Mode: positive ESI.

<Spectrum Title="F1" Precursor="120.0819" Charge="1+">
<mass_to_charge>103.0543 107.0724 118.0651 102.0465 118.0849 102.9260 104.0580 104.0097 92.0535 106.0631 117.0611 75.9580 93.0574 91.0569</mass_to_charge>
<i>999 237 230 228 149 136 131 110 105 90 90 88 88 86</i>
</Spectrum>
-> Ion formula C8H10N+; adduct and structure open. RT = 0.5 min.
Peak formulas, by exact mass: 103.0543: C8H7+ (loss of NH3); 106.0631: C7H8N+ (loss of CH2)

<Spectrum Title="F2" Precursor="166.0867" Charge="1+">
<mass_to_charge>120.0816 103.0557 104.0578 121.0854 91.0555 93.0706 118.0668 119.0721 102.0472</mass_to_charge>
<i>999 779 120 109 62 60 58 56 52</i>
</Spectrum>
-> Level 2: Phenylalanine | C9H11NO2 | [M+H]+ | NC(Cc1ccccc1)C(=O)O Stereochemistry is not determined. RT = 0.6 min.
Peak formulas, by exact mass: 91.0555: C7H7+ benzyl/tropylium; 93.0706: C7H9+ (piece *Cc1ccccc1); 120.0816: C8H10N+ phenylalanine immonium

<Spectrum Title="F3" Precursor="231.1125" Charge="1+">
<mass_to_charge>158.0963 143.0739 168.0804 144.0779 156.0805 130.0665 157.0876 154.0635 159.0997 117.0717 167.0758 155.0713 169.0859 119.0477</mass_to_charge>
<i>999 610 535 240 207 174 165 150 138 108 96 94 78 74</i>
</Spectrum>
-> C13H14N2O2, [M+H]+: Tetrahydroharman-3-carboxylic acid or an isomer (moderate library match). CC1NC(C(=O)O)Cc2c1[nH]c1ccccc21. RT = 2.8 min.
Peak formulas, by exact mass: 154.0635: C11H8N+ (loss of C2H7NO2); 156.0805: C11H10N+ (loss of C2H5NO2); 158.0963: C11H12N+ (loss of C2H3NO2); 168.0804: C12H10N+ (loss of CH5NO2)

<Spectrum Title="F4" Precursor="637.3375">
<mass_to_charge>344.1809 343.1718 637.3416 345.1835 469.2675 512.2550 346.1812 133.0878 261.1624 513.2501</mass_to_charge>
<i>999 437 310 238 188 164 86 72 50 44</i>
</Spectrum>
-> Unknown. RT = 5.0 min

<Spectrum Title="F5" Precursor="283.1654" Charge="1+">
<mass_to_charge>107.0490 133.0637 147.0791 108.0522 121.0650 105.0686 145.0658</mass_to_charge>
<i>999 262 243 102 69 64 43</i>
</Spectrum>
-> Ion formula C19H23O2+; adduct and structure open. RT = 6.9 min.
Peak formulas, by exact mass: 105.0686: C8H9+; 107.0490: C7H7O+; 121.0650: C8H9O+; 133.0637: C9H9O+; 145.0658: C10H9O+; 147.0791: C10H11O+
Candidates for C19H24O3 [M+H-H2O]+, with the chance of each: 10% Centrolobol, Oc1ccc(CCCCC(O)CCc2ccc(O)cc2)cc1; 90% something else

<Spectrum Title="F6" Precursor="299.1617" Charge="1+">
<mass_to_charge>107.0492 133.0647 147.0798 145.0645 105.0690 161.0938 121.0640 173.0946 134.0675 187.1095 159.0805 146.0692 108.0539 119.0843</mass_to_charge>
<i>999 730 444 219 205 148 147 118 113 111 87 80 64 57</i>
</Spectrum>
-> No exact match. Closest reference: Enterodiol, OCC(Cc1cccc(O)c1)C(CO)Cc1cccc(O)c1 ([M+H-H2O]+ 285.1485), shifted by +14.0157 (+CH2). That gives C19H23O3+. The scaffold is a hypothesis. RT = 7.3 min.
Peak formulas, by exact mass: 105.0690: C8H9+; 107.0492: C7H7O+; 119.0843: C9H11+; 121.0640: C8H9O+; 133.0647: C9H9O+; 145.0645: C10H9O+; 147.0798: C10H11O+; 159.0805: C11H11O+; 161.0938: C11H13O+; 173.0946: C12H13O+; 187.1095: C13H15O+

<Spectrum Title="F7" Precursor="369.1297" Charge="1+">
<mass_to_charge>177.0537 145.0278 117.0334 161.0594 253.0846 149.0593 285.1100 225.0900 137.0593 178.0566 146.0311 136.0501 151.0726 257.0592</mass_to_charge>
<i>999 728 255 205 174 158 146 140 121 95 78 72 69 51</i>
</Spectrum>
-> C21H20O6, seen as [M+H]+. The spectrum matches curcumin, COc1cc(C=CC(=O)CC(=O)C=Cc2ccc(O)c(OC)c2)ccc1O (MSI level 2). RT = 7.3 min.
Peak formulas, by exact mass: 117.0334: C8H5O+; 137.0593: C8H9O2+; 145.0278: C9H5O2+; 149.0593: C9H9O2+ (piece *C=Cc1ccc(O)c(OC)c1); 161.0594: C10H9O2+; 177.0537: C10H9O3+ feruloyl acylium; 225.0900: C15H13O2+; 253.0846: C16H13O3+; 285.1100: C17H17O4+ (loss of C4H4O2)

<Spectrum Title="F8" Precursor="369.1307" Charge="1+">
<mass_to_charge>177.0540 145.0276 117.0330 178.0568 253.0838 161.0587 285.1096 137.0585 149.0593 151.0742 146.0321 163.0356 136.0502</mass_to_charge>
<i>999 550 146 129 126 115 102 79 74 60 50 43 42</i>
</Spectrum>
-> [M+H]+ of curcumin (C21H20O6); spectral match. COc1cc(C=CC(=O)CC(=O)C=Cc2ccc(O)c(OC)c2)ccc1O Could also be COc1cc(C=CC(=O)C=C(O)C=Cc2ccc(O)c(OC)c2)ccc1O. RT = 7.4 min.
Peak formulas, by exact mass: 117.0330: C8H5O+; 137.0585: C8H9O2+; 145.0276: C9H5O2+; 149.0593: C9H9O2+; 151.0742: C9H11O2+; 161.0587: C10H9O2+; 177.0540: C10H9O3+; 253.0838: C16H13O3+; 285.1096: C17H17O4+ (loss of C4H4O2)

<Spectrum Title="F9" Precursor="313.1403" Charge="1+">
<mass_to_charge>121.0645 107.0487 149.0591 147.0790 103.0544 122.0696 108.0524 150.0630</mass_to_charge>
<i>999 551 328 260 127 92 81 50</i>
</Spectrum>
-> Likely formula C19H20O4 ([M+H]+, ion C19H21O4+). RT = 7.5 min.
Peak formulas, by exact mass: 103.0544: C8H7+; 107.0487: C7H7O+; 121.0645: C8H9O+; 147.0790: C10H11O+; 149.0591: C9H9O2+
Candidates for C19H20O4 [M+H]+, with the chance of each: 16% O=C(CCc1cccc(O)c1)CC(=O)CCc1cccc(O)c1 (in silico); 84% something else

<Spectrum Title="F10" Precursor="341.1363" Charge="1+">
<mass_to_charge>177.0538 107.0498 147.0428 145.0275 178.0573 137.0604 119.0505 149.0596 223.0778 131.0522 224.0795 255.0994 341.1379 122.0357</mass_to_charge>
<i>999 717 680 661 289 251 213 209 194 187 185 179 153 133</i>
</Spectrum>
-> Likely formula C20H20O5 ([M+H]+, ion C20H21O5+). RT = 7.7 min.
Peak formulas, by exact mass: 107.0498: C7H7O+; 137.0604: C8H9O2+; 145.0275: C9H5O2+; 147.0428: C9H7O2+; 149.0596: C9H9O2+; 177.0538: C10H9O3+; 255.0994: C16H15O3+ (loss of C4H6O2); 341.1379: C20H21O5+ (precursor)
Candidates for C20H20O5 [M+H]+, with the chance of each: 23% COc1cc(C=CC(=O)CC(=O)CCc2ccc(O)cc2)ccc1O; 12% COc1cc(CCC(=O)CC(=O)C=Cc2ccc(O)cc2)ccc1O; 8% COc1cc(O)ccc1C=CC(=O)CC(=O)CCc1ccc(O)cc1; 4% COc1cc(C=CC(O)=CC(=O)CCc2ccc(O)cc2)ccc1O; 53% something else

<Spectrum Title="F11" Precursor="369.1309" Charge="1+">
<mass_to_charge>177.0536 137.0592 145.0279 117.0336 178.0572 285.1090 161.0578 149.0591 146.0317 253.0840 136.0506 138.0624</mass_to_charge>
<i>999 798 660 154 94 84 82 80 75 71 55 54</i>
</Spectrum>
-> curcumin, C21H20O6, [M+H]+, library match (level 2). SMILES Oc1ccc(C=CC(=O)CC(=O)C=Cc2ccc(O)c(OC)c2)cc1OC Regioisomers cannot be ruled out by MS2. RT = 7.7 min.
Peak formulas, by exact mass: 117.0336: C8H5O+; 137.0592: C8H9O2+; 145.0279: C9H5O2+; 149.0591: C9H9O2+ (piece *C=Cc1ccc(O)c(OC)c1); 161.0578: C10H9O2+; 177.0536: C10H9O3+ feruloyl acylium; 253.0840: C16H13O3+; 285.1090: C17H17O4+ (loss of C4H4O2)

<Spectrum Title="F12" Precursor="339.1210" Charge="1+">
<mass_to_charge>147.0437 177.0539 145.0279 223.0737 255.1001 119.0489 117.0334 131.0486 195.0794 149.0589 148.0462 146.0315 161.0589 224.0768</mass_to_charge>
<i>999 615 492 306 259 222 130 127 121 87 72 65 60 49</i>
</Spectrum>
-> C20H18O5, seen as [M+H]+. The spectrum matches Demethoxycurcumin, COc1cc(C=CC(=O)CC(=O)C=Cc2ccc(O)cc2)ccc1O (MSI level 2). No standard was run, so an isomer is possible. RT = 7.8 min.
Peak formulas, by exact mass: 117.0334: C8H5O+; 119.0489: C8H7O+ (piece *C=Cc1ccc(O)cc1); 131.0486: C9H7O+; 145.0279: C9H5O2+; 147.0437: C9H7O2+ coumaroyl acylium; 149.0589: C9H9O2+; 161.0589: C10H9O2+ (piece *CC(=O)C=Cc1ccc(O)cc1); 177.0539: C10H9O3+ feruloyl acylium; 195.0794: C14H11O+; 223.0737: C15H11O2+; 255.1001: C16H15O3+ (loss of C4H4O2)

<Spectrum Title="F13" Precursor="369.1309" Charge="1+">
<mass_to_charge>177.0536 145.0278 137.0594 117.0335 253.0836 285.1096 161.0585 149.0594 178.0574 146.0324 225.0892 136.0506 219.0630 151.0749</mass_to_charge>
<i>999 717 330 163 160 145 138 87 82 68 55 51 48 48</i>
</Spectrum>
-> Level 2: curcumin | C21H20O6 | [M+H]+ | COc1cc(C=CC(=O)CC(=O)C=Cc2ccc(O)c(OC)c2)ccc1O A positional isomer or stereoisomer could give the same spectrum. RT = 7.9 min.
Peak formulas, by exact mass: 117.0335: C8H5O+; 137.0594: C8H9O2+; 145.0278: C9H5O2+; 149.0594: C9H9O2+ (piece *C=Cc1ccc(O)c(OC)c1); 151.0749: C9H11O2+ (piece *C=Cc1ccc(O)c(OC)c1); 161.0585: C10H9O2+; 177.0536: C10H9O3+ feruloyl acylium; 219.0630: C12H11O4+ (piece *C(=O)CC(=O)C=Cc1ccc(O)c(OC)c1); 225.0892: C15H13O2+; 253.0836: C16H13O3+; 285.1096: C17H17O4+ (loss of C4H4O2)

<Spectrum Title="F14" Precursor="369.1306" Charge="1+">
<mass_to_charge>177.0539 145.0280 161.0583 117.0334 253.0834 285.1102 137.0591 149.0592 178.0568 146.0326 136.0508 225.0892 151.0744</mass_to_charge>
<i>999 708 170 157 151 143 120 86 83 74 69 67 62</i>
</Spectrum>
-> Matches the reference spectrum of curcumin. Formula C21H20O6, ion [M+H]+, structure COc1cc(C=CC(=O)CC(=O)C=Cc2ccc(O)c(OC)c2)ccc1O. Alternative with the same formula: COc1cc(C=CC(=O)C=C(O)C=Cc2ccc(O)c(OC)c2)ccc1O. RT = 7.9 min.
Peak formulas, by exact mass: 117.0334: C8H5O+; 137.0591: C8H9O2+; 145.0280: C9H5O2+; 149.0592: C9H9O2+; 151.0744: C9H11O2+; 161.0583: C10H9O2+; 177.0539: C10H9O3+; 225.0892: C15H13O2+; 253.0834: C16H13O3+; 285.1102: C17H17O4+ (loss of C4H4O2)

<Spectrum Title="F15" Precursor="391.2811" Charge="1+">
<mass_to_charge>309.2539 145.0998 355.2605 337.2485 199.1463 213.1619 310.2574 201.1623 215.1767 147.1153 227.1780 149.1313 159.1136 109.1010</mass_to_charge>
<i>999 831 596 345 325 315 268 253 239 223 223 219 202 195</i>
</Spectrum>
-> C24H38O4, seen as [M+H]+. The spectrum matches 12-Ketolithocholic acid, CC(CCC(=O)O)C1CCC2C3CCC4CC(O)CCC4(C)C3CC(=O)C12C (MSI level 2). RT = 7.9 min.
Peak formulas, by exact mass: 109.1010: C8H13+; 145.0998: C11H13+; 147.1153: C11H15+; 149.1313: C11H17+; 199.1463: C15H19+; 201.1623: C15H21+; 213.1619: C16H21+; 215.1767: C16H23+; 227.1780: C17H23+; 309.2539: C23H33+ (loss of CH6O4); 337.2485: C24H33O+ (loss of 3 H2O); 355.2605: C24H35O2+ (loss of 2 H2O)

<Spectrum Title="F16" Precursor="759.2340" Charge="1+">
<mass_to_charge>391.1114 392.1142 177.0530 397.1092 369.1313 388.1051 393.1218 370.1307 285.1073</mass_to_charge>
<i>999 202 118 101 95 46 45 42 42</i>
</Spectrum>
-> Ion formula C42H40NaO12+; adduct and structure open. RT = 7.9 min.
Peak formulas, by exact mass: 285.1073: C15H18NaO4+

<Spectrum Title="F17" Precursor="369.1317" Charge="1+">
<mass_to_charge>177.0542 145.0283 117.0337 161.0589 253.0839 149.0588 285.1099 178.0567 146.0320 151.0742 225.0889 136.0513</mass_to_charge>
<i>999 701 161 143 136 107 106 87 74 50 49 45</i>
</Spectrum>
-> Neutral formula C21H20O6 ([M+H]+); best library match curcumin, SMILES COc1cc(C=CC(=O)CC(=O)C=Cc2ccc(O)c(OC)c2)ccc1O. RT = 7.9 min.
Peak formulas, by exact mass: 117.0337: C8H5O+; 145.0283: C9H5O2+; 149.0588: C9H9O2+ (piece *C=Cc1ccc(O)c(OC)c1); 151.0742: C9H11O2+ (piece *C=Cc1ccc(O)c(OC)c1); 161.0589: C10H9O2+; 177.0542: C10H9O3+ feruloyl acylium; 225.0889: C15H13O2+; 253.0839: C16H13O3+; 285.1099: C17H17O4+ (loss of C4H4O2)

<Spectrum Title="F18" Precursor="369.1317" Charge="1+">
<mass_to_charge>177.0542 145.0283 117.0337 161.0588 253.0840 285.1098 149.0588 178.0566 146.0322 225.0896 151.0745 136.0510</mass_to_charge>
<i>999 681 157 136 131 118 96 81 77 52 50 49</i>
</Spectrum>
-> [M+H]+, C21H20O6, COc1cc(C=CC(=O)CC(=O)C=Cc2ccc(O)c(OC)c2)ccc1O, curcumin [level 2] Regioisomers cannot be ruled out by MS2. RT = 8.0 min.
Peak formulas, by exact mass: 117.0337: C8H5O+; 145.0283: C9H5O2+; 149.0588: C9H9O2+ (piece *C=Cc1ccc(O)c(OC)c1); 151.0745: C9H11O2+ (piece *C=Cc1ccc(O)c(OC)c1); 161.0588: C10H9O2+; 177.0542: C10H9O3+ feruloyl acylium; 225.0896: C15H13O2+; 253.0840: C16H13O3+; 285.1098: C17H17O4+ (loss of C4H4O2)

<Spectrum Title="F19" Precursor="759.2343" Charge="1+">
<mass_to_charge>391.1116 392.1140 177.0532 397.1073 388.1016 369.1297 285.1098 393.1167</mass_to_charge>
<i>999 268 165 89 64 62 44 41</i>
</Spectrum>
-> Ion formula C42H40NaO12+; adduct and structure open. RT = 8.0 min

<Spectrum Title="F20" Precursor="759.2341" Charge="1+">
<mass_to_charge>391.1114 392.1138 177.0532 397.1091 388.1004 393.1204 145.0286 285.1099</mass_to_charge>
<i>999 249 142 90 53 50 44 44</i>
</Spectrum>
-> Ion formula C42H40NaO12+; adduct and structure open. Likely class: Diarylheptanoids. RT = 8.0 min.
Peak formulas, by exact mass: 145.0286: C9H5O2+

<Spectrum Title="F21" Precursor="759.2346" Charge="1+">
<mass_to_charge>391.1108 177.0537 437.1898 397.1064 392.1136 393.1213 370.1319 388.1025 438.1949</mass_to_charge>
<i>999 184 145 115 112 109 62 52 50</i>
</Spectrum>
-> Ion formula C42H40NaO12+; adduct and structure open. Likely class: Diarylheptanoids. RT = 8.1 min.
Peak formulas, by exact mass: 177.0537: C10H9O3+

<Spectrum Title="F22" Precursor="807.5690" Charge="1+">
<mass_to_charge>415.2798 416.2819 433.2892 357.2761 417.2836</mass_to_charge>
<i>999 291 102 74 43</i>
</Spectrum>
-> Ion formula C48H80NaO8+; adduct and structure open. RT = 8.4 min

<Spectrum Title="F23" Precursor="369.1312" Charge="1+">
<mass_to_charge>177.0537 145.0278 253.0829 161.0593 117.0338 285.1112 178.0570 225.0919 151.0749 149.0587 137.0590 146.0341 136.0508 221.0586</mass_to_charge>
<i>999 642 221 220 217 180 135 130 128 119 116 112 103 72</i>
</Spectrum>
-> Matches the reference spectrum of curcumin. Formula C21H20O6, ion [M+H]+, structure COc1cc(C=CC(=O)CC(=O)C=Cc2ccc(O)c(OC)c2)ccc1O. Ambiguous: COc1ccc(C=CC(=O)CC(=O)C=Cc2cccc(O)c2OC)cc1O fits too. RT = 8.5 min.
Peak formulas, by exact mass: 117.0338: C8H5O+; 137.0590: C8H9O2+; 145.0278: C9H5O2+; 149.0587: C9H9O2+; 151.0749: C9H11O2+; 161.0593: C10H9O2+; 177.0537: C10H9O3+; 221.0586: C15H9O2+; 225.0919: C15H13O2+; 253.0829: C16H13O3+; 285.1112: C17H17O4+ (loss of C4H4O2)

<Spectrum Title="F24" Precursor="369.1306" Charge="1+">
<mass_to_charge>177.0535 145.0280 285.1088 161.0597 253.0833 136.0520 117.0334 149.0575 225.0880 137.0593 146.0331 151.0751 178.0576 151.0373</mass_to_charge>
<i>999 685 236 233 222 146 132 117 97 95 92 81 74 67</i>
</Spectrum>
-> C21H20O6, seen as [M+H]+. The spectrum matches curcumin, COc1cc(C=CC(=O)CC(=O)C=Cc2ccc(O)c(OC)c2)ccc1O (MSI level 2). Ambiguous: COc1ccc(C=CC(=O)CC(=O)C=Cc2cccc(O)c2OC)cc1O fits too. RT = 8.5 min.
Peak formulas, by exact mass: 117.0334: C8H5O+; 137.0593: C8H9O2+; 145.0280: C9H5O2+; 149.0575: C9H9O2+; 151.0373: C8H7O3+; 151.0751: C9H11O2+; 161.0597: C10H9O2+; 177.0535: C10H9O3+; 225.0880: C15H13O2+; 253.0833: C16H13O3+; 285.1088: C17H17O4+ (loss of C4H4O2)

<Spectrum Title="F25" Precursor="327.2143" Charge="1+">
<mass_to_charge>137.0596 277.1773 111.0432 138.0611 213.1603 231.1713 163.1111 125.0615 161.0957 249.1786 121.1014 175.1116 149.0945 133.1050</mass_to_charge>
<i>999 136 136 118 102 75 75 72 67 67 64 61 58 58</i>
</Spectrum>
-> Likely formula C18H30O5 ([M+H]+, ion C18H31O5+). RT = 8.5 min.
Peak formulas, by exact mass: 111.0432: C6H7O2+; 121.1014: C9H13+; 137.0596: C8H9O2+; 149.0945: C10H13O+; 161.0957: C11H13O+; 163.1111: C11H15O+; 175.1116: C12H15O+; 231.1713: C16H23O+ (loss of C2H8O4); 277.1773: C17H25O3+ (loss of CH6O2)
Candidates for C18H30O5 [M+H]+, with the chance of each: 41% 11-(2-methoxy-3,4-dimethyl-5-oxofuran-2-yl)undecanoic acid, COC1(CCCCCCCCCCC(=O)O)OC(=O)C(C)=C1C; 11% COC(=O)CCCCCCCCCCC1(O)OC(=O)C(C)=C1C; 48% something else

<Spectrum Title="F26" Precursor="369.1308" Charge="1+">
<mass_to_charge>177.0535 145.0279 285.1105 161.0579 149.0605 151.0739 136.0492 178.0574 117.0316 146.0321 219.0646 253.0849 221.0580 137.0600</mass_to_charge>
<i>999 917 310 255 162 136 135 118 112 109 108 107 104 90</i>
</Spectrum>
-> [M+H]+ of C21H20O6. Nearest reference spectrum curcumin, COc1cc(C=CC(=O)CC(=O)C=Cc2ccc(O)c(OC)c2)ccc1O; the fit is partial, so an isomer is as likely. Alternative with the same formula: COc1cc(C=CC(=O)C=C(O)C=Cc2ccc(O)c(OC)c2)ccc1O. RT = 9.0 min.
Peak formulas, by exact mass: 117.0316: C8H5O+; 137.0600: C8H9O2+; 145.0279: C9H5O2+; 149.0605: C9H9O2+; 151.0739: C9H11O2+; 161.0579: C10H9O2+; 177.0535: C10H9O3+; 219.0646: C12H11O4+; 221.0580: C15H9O2+; 253.0849: C16H13O3+; 285.1105: C17H17O4+ (loss of C4H4O2)

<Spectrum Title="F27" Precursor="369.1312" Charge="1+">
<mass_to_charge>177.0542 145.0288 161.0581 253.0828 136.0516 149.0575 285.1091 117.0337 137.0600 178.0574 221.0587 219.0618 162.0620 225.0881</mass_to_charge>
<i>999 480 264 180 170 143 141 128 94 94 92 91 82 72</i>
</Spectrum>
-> [M+H]+, C21H20O6, COc1cc(C=CC(=O)CC(=O)C=Cc2ccc(O)c(OC)c2)ccc1O, curcumin [level 2] Isomers are not excluded. RT = 9.0 min.
Peak formulas, by exact mass: 117.0337: C8H5O+; 137.0600: C8H9O2+; 145.0288: C9H5O2+; 149.0575: C9H9O2+ (piece *C=Cc1ccc(O)c(OC)c1); 161.0581: C10H9O2+; 177.0542: C10H9O3+ feruloyl acylium; 219.0618: C12H11O4+ (piece *C(=O)CC(=O)C=Cc1ccc(O)c(OC)c1); 221.0587: C15H9O2+; 225.0881: C15H13O2+; 253.0828: C16H13O3+; 285.1091: C17H17O4+ (loss of C4H4O2)

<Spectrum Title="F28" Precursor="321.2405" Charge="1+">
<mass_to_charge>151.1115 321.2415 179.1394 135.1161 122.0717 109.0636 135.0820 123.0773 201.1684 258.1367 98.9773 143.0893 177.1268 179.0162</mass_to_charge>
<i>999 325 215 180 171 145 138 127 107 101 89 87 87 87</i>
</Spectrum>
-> Ion formula C20H33O3+; adduct and structure open. RT = 9.4 min.
Peak formulas, by exact mass: 109.0636: C7H9O+; 135.1161: C10H15+; 151.1115: C10H15O+; 177.1268: C12H17O+; 321.2415: C20H33O3+ (precursor)

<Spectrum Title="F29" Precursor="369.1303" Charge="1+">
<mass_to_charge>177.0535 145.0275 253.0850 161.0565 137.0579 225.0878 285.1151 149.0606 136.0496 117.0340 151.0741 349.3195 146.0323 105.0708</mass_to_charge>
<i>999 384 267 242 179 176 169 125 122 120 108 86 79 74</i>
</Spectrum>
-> C21H20O6, [M+H]+: curcumin or an isomer (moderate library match). COc1cc(C=CC(=O)CC(=O)C=Cc2ccc(O)c(OC)c2)ccc1O Alternative with the same formula: COc1cc(C=CC(=O)C=C(O)C=Cc2ccc(O)c(OC)c2)ccc1O. RT = 9.5 min.
Peak formulas, by exact mass: 117.0340: C8H5O+; 137.0579: C8H9O2+; 145.0275: C9H5O2+; 149.0606: C9H9O2+; 151.0741: C9H11O2+; 177.0535: C10H9O3+; 225.0878: C15H13O2+; 253.0850: C16H13O3+

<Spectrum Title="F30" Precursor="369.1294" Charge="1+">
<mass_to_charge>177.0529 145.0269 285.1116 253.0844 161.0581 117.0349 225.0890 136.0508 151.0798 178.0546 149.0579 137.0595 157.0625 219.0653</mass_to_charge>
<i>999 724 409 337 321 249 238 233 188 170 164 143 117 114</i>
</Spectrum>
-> [M+H]+ of C21H20O6: curcumin, COc1cc(C=CC(=O)CC(=O)C=Cc2ccc(O)c(OC)c2)ccc1O, or an isomer much like it. Likely class: Diarylheptanoids. RT = 9.6 min.
Peak formulas, by exact mass: 137.0595: C8H9O2+; 145.0269: C9H5O2+; 149.0579: C9H9O2+; 157.0625: C11H9O+; 161.0581: C10H9O2+; 177.0529: C10H9O3+; 219.0653: C12H11O4+; 225.0890: C15H13O2+; 253.0844: C16H13O3+; 285.1116: C17H17O4+ (loss of C4H4O2)
Candidates for C21H20O6 [M+H]+, with the chance of each: 41% curcumin, COc1cc(C=CC(=O)CC(=O)C=Cc2ccc(O)c(OC)c2)ccc1O; 59% something else

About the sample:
Organism or sample type: Homo sapiens
Mass spectrometer: maXis
Study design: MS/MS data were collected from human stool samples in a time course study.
Method: maXis instrument, MS/MS
Material: stool
Study: Human Stool Study from Human Stool
Repository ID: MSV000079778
